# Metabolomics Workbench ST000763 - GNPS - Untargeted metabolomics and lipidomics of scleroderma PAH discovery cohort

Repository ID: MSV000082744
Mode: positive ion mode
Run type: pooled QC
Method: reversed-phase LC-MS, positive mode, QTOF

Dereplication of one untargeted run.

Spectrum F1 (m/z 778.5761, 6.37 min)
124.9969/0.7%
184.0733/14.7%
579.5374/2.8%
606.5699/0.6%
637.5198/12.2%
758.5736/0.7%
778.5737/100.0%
Level 4: C45H81NO7P+.
Peaks: 184.0733 C5H15NO4P+ | 579.5374 C37H71O4+ (C8H10NO3P lost) | 778.5737 C45H81NO7P+ (precursor)

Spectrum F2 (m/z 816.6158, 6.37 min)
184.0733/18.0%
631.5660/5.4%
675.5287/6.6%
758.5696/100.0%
No confident match or formula.

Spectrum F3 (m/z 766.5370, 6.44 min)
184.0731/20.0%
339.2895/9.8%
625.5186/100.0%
The ion is C43H77NO8P+. Class: Glycerophospholipids.
Peaks: 184.0731 C5H15NO4P+ | 339.2895 C21H39O3+ | 625.5186 C41H69O4+ (C2H8NO4P lost)
